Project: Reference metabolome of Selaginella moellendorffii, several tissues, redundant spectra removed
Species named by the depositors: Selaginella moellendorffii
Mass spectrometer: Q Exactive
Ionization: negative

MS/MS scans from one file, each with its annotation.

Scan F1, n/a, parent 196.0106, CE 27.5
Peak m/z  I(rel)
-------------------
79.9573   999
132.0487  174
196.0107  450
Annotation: C5H10NO3S2-; most likely C5H11NO3S2 as [M-H]-. No structure assigned.
Possible structures for C5H11NO3S2 [M-H]- (probability): CCN(CC)C(=S)S(=O)(=O)O (in silico) 15% | other 85%
Peaks: 132.0487 C5H10NOS- (loss of O2S) | 196.0107 precursor

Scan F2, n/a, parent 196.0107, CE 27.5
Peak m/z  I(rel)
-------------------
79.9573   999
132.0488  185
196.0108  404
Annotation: C5H10NO3S2-; most likely C5H11NO3S2 as [M-H]-. No structure assigned.
Possible structures for C5H11NO3S2 [M-H]- (probability): CCN(CC)C(=S)S(=O)(=O)O (in silico) 15% | other 85%
Peaks: 132.0488 C5H10NOS- (loss of O2S) | 196.0108 precursor

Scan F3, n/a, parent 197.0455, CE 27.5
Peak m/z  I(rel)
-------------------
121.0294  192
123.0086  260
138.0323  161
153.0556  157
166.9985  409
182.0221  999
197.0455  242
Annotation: Level 2: Syringic acid | C9H10O5 | [M-H]- | COc1cc(C(=O)O)cc(OC)c1O A positional isomer or stereoisomer could give the same spectrum.
Peaks: 121.0294 C7H5O2- (loss of C2H4O3) | 138.0323 C7H6O3-• | 153.0556 C8H9O3- (loss of CO2) | 182.0221 C8H6O5-• | 197.0455 precursor

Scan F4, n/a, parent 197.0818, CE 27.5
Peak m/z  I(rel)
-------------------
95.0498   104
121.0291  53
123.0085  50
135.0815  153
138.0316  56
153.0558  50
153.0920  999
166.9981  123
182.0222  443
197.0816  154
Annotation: C10H13O4-; most likely C10H14O4 as [M-H]-. No structure assigned.
Peaks: 95.0498 C6H7O- (loss of C4H6O3) | 121.0291 C7H5O2- (loss of C3H8O2) | 135.0815 C9H11O- (loss of CH2O3) | 153.0558 C8H9O3- (loss of C2H4O) | 153.0920 C9H13O2- (loss of CO2) | 197.0816 precursor

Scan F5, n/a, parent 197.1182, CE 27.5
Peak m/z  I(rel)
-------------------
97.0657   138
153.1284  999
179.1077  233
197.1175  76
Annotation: C11H17O3-; most likely C11H18O3 as [M-H]-. No structure assigned.
Possible structures for C11H18O3 [M-H]- (probability): 5-hydroxy-3,4-dimethyl-5-pentylfuran-2-one, CCCCCC1(O)OC(=O)C(C)=C1C 42% | 5-hexanoyl-5-methyloxolan-2-one, CCCCCC(=O)C1(C)CCC(=O)O1 12% | other 46%
Peaks: 97.0657 C6H9O- (loss of C5H8O2) | 153.1284 C10H17O- (loss of CO2) | 179.1077 C11H15O2- (loss of H2O) | 197.1175 precursor

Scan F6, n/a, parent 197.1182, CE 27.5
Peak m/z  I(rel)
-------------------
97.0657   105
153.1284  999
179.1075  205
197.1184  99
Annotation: C11H17O3-; most likely C11H18O3 as [M-H]-. No structure assigned.
Possible structures for C11H18O3 [M-H]- (probability): 5-hydroxy-3,4-dimethyl-5-pentylfuran-2-one, CCCCCC1(O)OC(=O)C(C)=C1C 42% | 5-hexanoyl-5-methyloxolan-2-one, CCCCCC(=O)C1(C)CCC(=O)O1 12% | other 46%
Peaks: 97.0657 C6H9O- (loss of C5H8O2) | 153.1284 C10H17O- (loss of CO2) | 179.1075 C11H15O2- (loss of H2O) | 197.1184 precursor

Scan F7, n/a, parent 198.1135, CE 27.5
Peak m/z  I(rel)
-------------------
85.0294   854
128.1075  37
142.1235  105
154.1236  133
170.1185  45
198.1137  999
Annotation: The ion is C10H16NO3-.
Peaks: 85.0294 C4H5O2- (loss of C6H11NO) | 128.1075 C7H14NO- (loss of C3H2O2) | 142.1235 C8H16NO- (loss of C2O2) | 154.1236 C9H16NO- (loss of CO2) | 170.1185 C9H16NO2- (loss of CO) | 198.1137 precursor

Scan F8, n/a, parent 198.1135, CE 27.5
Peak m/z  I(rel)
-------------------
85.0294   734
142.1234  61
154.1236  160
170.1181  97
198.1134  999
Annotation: The ion is C10H16NO3-.
Peaks: 85.0294 C4H5O2- (loss of C6H11NO) | 142.1234 C8H16NO- (loss of C2O2) | 154.1236 C9H16NO- (loss of CO2) | 170.1181 C9H16NO2- (loss of CO) | 198.1134 precursor

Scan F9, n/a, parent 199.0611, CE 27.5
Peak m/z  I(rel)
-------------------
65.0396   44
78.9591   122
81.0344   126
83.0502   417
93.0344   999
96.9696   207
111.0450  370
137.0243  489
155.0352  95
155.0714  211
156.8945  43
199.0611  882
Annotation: C9H11O5-; most likely C9H12O5 as [M-H]-. No structure assigned.
Possible structures for C9H12O5 [M-H]- (probability): CC1OC2CC3(O)CC(OC3=O)C2O1 23% | CC1OC2C=C(C(=O)O)CC(O)C2O1 19% | 8-oxo-1,4-dioxaspiro[4.5]decane-7-carboxylic acid, O=C(O)C1CC2(CCC1=O)OCCO2 9% | CC(O)C(O)C=C1C=C(CO)C(=O)O1 (in silico) 7% | 4-(2-hydroxyethoxycarbonyl)-2-methylpenta-2,4-dienoic acid, C=C(C=C(C)C(=O)O)C(=O)OCCO 5% | other 37%
Peaks: 65.0396 C5H5- (loss of C4H6O5) | 81.0344 C5H5O- (loss of C4H6O4) | 83.0502 C5H7O- (loss of C4H4O4) | 93.0344 C6H5O- (loss of C3H6O4) | 111.0450 C6H7O2- (loss of C3H4O3) | 137.0243 C7H5O3- (loss of C2H6O2) | 155.0352 C7H7O4- (loss of C2H4O) | 155.0714 C8H11O3- (loss of CO2) | 199.0611 precursor

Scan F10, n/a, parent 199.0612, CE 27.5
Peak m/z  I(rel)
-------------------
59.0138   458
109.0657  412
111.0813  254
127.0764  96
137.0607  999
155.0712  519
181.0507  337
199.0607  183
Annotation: C9H11O5-; most likely C9H12O5 as [M-H]-. No structure assigned.
Peaks: 59.0138 C2H3O2- (loss of C7H8O3) | 109.0657 C7H9O- (loss of C2H2O4) | 111.0813 C7H11O- (loss of C2O4) | 127.0764 C7H11O2- (loss of C2O3) | 137.0607 C8H9O2- (loss of CH2O3) | 155.0712 C8H11O3- (loss of CO2) | 181.0507 C9H9O4- (loss of H2O) | 199.0607 precursor

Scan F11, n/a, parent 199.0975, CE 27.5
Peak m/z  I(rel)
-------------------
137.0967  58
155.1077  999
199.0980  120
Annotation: C10H15O4-; most likely C10H16O4 as [M-H]-. No structure assigned.
Possible structures for C10H16O4 [M-H]- (probability): 2,7-dimethyloct-4-enedioic acid, CC(CC=CCC(C)C(=O)O)C(=O)O 11% | 2,6R-Dimethyl-2E-octen-1,8-dioic acid, CC(=CCCC(C)CC(=O)O)C(=O)O 7% | other 82%
Peaks: 137.0967 C9H13O- (loss of CH2O3) | 155.1077 C9H15O2- (loss of CO2) | 199.0980 precursor

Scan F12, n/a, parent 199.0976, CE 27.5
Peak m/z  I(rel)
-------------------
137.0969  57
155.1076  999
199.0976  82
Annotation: C10H15O4-; most likely C10H16O4 as [M-H]-. No structure assigned.
Possible structures for C10H16O4 [M-H]- (probability): 2,7-dimethyloct-4-enedioic acid, CC(CC=CCC(C)C(=O)O)C(=O)O 42% | other 58%
Peaks: 137.0969 C9H13O- (loss of CH2O3) | 155.1076 C9H15O2- (loss of CO2) | 199.0976 precursor

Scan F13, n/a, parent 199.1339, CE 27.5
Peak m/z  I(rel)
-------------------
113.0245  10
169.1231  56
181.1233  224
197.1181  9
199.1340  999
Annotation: The ion is C11H19O3-.
Peaks: 113.0245 C5H5O3- (loss of C6H14) | 169.1231 C10H17O2- (loss of CH2O) | 181.1233 C11H17O2- (loss of H2O) | 199.1340 precursor

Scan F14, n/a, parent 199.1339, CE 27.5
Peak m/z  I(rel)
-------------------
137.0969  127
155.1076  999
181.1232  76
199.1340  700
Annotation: The ion is C11H19O3-.
Peaks: 137.0969 C9H13O- (loss of C2H6O2) | 155.1076 C9H15O2- (loss of C2H4O) | 181.1232 C11H17O2- (loss of H2O) | 199.1340 precursor

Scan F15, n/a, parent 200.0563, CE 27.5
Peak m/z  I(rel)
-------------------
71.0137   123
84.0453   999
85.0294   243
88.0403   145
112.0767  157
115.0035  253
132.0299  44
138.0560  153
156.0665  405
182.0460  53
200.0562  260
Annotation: The ion is C8H10NO5-.
Peaks: 71.0137 C3H3O2- (loss of C5H7NO3) | 84.0453 C4H6NO- (loss of C4H4O4) | 85.0294 C4H5O2- (loss of C4H5NO3) | 88.0403 C3H6NO2- (loss of C5H4O3) | 112.0767 C6H10NO- (loss of C2O4) | 115.0035 C4H3O4- (loss of C4H7NO) | 132.0299 C4H6NO4- (loss of C4H4O) | 138.0560 C7H8NO2- (loss of CH2O3) | 156.0665 C7H10NO3- (loss of CO2) | 182.0460 C8H8NO4- (loss of H2O) | 200.0562 precursor

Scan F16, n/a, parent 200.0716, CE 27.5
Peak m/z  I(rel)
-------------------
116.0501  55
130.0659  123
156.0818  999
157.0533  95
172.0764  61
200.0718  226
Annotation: C12H10NO2-; most likely C12H11NO2 as [M-H]-. No structure assigned.
Peaks: 116.0501 C8H6N- (loss of C4H4O2) | 130.0659 C9H8N- (loss of C3H2O2) | 156.0818 C11H10N- (loss of CO2) | 172.0764 C11H10NO- (loss of CO) | 200.0718 precursor

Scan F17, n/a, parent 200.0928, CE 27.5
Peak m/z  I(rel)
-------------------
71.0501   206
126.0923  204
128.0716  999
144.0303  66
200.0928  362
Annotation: The ion is C9H14NO4-.
Peaks: 71.0501 C4H7O- (loss of C5H7NO3) | 126.0923 C7H12NO- (loss of C2H2O3) | 128.0716 C6H10NO2- (loss of C3H4O2) | 144.0303 C5H6NO4- (loss of C4H8) | 200.0928 precursor

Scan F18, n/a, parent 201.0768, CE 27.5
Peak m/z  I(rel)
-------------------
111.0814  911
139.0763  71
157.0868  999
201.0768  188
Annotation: The ion is C9H13O5-.
Peaks: 111.0814 C7H11O- (loss of C2H2O4) | 139.0763 C8H11O2- (loss of CH2O3) | 157.0868 C8H13O3- (loss of CO2) | 201.0768 precursor

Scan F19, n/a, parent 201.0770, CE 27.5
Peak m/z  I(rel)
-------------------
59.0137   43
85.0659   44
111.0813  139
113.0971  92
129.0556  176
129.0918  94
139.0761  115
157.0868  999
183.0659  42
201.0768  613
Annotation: The ion is C9H13O5-.
Peaks: 59.0137 C2H3O2- (loss of C7H10O3) | 85.0659 C5H9O- (loss of C4H4O4) | 111.0813 C7H11O- (loss of C2H2O4) | 113.0971 C7H13O- (loss of C2O4) | 129.0556 C6H9O3- (loss of C3H4O2) | 129.0918 C7H13O2- (loss of C2O3) | 139.0761 C8H11O2- (loss of CH2O3) | 157.0868 C8H13O3- (loss of CO2) | 183.0659 C9H11O4- (loss of H2O) | 201.0768 precursor

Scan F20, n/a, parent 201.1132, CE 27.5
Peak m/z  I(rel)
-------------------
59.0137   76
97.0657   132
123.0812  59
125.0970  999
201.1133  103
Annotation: The ion is C10H17O4-.
Peaks: 59.0137 C2H3O2- (loss of C8H14O2) | 97.0657 C6H9O- (loss of C4H8O3) | 123.0812 C8H11O- (loss of C2H6O3) | 125.0970 C8H13O- (loss of C2H4O3) | 201.1133 precursor

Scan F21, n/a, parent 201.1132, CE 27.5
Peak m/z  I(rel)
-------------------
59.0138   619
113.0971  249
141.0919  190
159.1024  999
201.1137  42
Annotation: The ion is C10H17O4-.
Peaks: 59.0138 C2H3O2- (loss of C8H14O2) | 113.0971 C7H13O- (loss of C3H4O3) | 141.0919 C8H13O2- (loss of C2H4O2) | 159.1024 C8H15O3- (loss of C2H2O) | 201.1137 precursor

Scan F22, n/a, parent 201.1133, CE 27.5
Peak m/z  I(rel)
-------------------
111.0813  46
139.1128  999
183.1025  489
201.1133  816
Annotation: C10H18O4, seen as [M-H]-. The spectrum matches Sebacic acid, O=C(O)CCCCCCCCC(=O)O (MSI level 2). In shorthand, FA 10:1;O2.
Peaks: 111.0813 C7H11O- (loss of C3H6O3) | 139.1128 C9H15O- (loss of CH2O3) | 183.1025 C10H15O3- (loss of H2O) | 201.1133 precursor

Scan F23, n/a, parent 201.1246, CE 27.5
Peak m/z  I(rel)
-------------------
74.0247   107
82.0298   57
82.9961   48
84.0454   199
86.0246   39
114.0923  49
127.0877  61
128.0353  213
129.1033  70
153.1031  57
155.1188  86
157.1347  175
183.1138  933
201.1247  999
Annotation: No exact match. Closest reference: Theanine, CCNC(=O)CCC(N)C(=O)O ([M-H]- 173.0932), shifted by +28.0313 (+C2H4). (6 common, 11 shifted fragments) Ion C9H17N2O3-, neutral C9H18N2O3.
Peaks: 74.0247 C2H4NO2- (loss of C7H13NO) | 82.0298 C4H4NO- (loss of C5H13NO2) | 84.0454 C4H6NO- (loss of C5H11NO2) | 86.0246 C3H4NO2- (loss of C6H13NO) | 114.0923 C6H12NO- (loss of C3H5NO2) | 127.0877 C6H11N2O- (loss of C3H6O2) | 128.0353 C5H6NO3- (loss of C4H11N) | 129.1033 C6H13N2O- (loss of C3H4O2) | 153.1031 C8H13N2O- (loss of CH4O2) | 155.1188 C8H15N2O- (loss of CH2O2) | 157.1347 C8H17N2O- (loss of CO2) | 183.1138 C9H15N2O2- (loss of H2O) | 201.1247 precursor

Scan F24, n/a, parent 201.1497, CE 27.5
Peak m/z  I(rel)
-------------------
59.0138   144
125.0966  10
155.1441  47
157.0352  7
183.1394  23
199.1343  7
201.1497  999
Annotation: The ion is C11H21O3-.
Peaks: 59.0138 C2H3O2- (loss of C9H18O) | 125.0966 C8H13O- (loss of C3H8O2) | 155.1441 C10H19O- (loss of CH2O2) | 183.1394 C11H19O2- (loss of H2O) | 201.1497 precursor

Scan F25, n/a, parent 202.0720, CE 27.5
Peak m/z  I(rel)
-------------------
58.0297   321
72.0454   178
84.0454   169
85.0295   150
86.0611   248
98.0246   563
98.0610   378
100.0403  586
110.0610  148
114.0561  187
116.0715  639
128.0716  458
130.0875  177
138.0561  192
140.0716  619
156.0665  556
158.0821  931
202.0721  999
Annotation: The ion is C8H12NO5-.
Peaks: 58.0297 C2H4NO- (loss of C6H8O4) | 72.0454 C3H6NO- (loss of C5H6O4) | 84.0454 C4H6NO- (loss of C4H6O4) | 85.0295 C4H5O2- (loss of C4H7NO3) | 86.0611 C4H8NO- (loss of C4H4O4) | 98.0246 C4H4NO2- (loss of C4H8O3) | 98.0610 C5H8NO- (loss of C3H4O4) | 100.0403 C4H6NO2- (loss of C4H6O3) | 110.0610 C6H8NO- (loss of C2H4O4) | 114.0561 C5H8NO2- (loss of C3H4O3) | 116.0715 C5H10NO2- (loss of C3H2O3) | 128.0716 C6H10NO2- (loss of C2H2O3) | 130.0875 C6H12NO2- (loss of C2O3) | 138.0561 C7H8NO2- (loss of CH2O2 + H2O) | 140.0716 C7H10NO2- (loss of CH2O3) | 156.0665 C7H10NO3- (loss of CH2O2) | 158.0821 C7H12NO3- (loss of CO2) | 202.0721 precursor

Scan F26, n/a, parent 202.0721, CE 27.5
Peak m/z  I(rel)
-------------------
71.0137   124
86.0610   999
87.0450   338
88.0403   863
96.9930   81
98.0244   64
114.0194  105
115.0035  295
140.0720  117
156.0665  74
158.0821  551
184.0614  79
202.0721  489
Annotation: The ion is C8H12NO5-.
Peaks: 71.0137 C3H3O2- (loss of C5H9NO3) | 86.0610 C4H8NO- (loss of C4H4O4) | 87.0450 C4H7O2- (loss of C4H5NO3) | 88.0403 C3H6NO2- (loss of C5H6O3) | 96.9930 C4HO3- (loss of C4H11NO2) | 98.0244 C4H4NO2- (loss of C4H8O3) | 114.0194 C4H4NO3- (loss of C4H8O2) | 115.0035 C4H3O4- (loss of C4H9NO) | 140.0720 C7H10NO2- (loss of CH2O3) | 156.0665 C7H10NO3- (loss of CH2O2) | 158.0821 C7H12NO3- (loss of CO2) | 184.0614 C8H10NO4- (loss of H2O) | 202.0721 precursor

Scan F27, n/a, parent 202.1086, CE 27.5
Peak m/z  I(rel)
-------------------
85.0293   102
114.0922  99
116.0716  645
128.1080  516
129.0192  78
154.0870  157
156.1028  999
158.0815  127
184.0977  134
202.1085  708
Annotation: The ion is C9H16NO4-.
Peaks: 85.0293 C4H5O2- (loss of C5H11NO2) | 114.0922 C6H12NO- (loss of C3H4O3) | 116.0716 C5H10NO2- (loss of C4H6O2) | 128.1080 C7H14NO- (loss of C2H2O3) | 129.0192 C5H5O4- (loss of C4H11N) | 154.0870 C8H12NO2- (loss of CH4O2) | 156.1028 C8H14NO2- (loss of CH2O2) | 184.0977 C9H14NO3- (loss of H2O) | 202.1085 precursor

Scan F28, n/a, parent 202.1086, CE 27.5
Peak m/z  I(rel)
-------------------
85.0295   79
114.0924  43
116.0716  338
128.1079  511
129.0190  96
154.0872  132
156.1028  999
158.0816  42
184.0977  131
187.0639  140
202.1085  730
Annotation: The ion is C9H16NO4-.
Peaks: 85.0295 C4H5O2- (loss of C5H11NO2) | 114.0924 C6H12NO- (loss of C3H4O3) | 116.0716 C5H10NO2- (loss of C4H6O2) | 128.1079 C7H14NO- (loss of C2H2O3) | 129.0190 C5H5O4- (loss of C4H11N) | 154.0872 C8H12NO2- (loss of CH4O2) | 156.1028 C8H14NO2- (loss of CH2O2) | 184.0977 C9H14NO3- (loss of H2O) | 202.1085 precursor

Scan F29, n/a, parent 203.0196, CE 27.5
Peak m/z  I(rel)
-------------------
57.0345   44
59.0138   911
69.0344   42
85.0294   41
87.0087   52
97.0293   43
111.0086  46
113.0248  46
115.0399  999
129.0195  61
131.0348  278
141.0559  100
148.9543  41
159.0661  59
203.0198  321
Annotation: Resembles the [M-H]- spectrum of 2-oxoadipate (O=C(O)CCCC(=O)C(=O)O, m/z 159.0299); the precursor differs by +CO2. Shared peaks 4, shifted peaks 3. That gives C7H8O7 ([M-H]-). Probably a carboxyl group added; the site is not known. The scaffold is a hypothesis.
Peaks: 59.0138 C2H3O2- (loss of C5H4O5) | 69.0344 C4H5O- (loss of C3H2O6) | 87.0087 C3H3O3- (loss of C4H4O4) | 97.0293 C5H5O2- (loss of C2H2O5) | 113.0248 C5H5O3- (loss of C2H2O4) | 115.0399 C5H7O3- (loss of C2O4) | 131.0348 C5H7O4- (loss of C2O3) | 203.0198 precursor
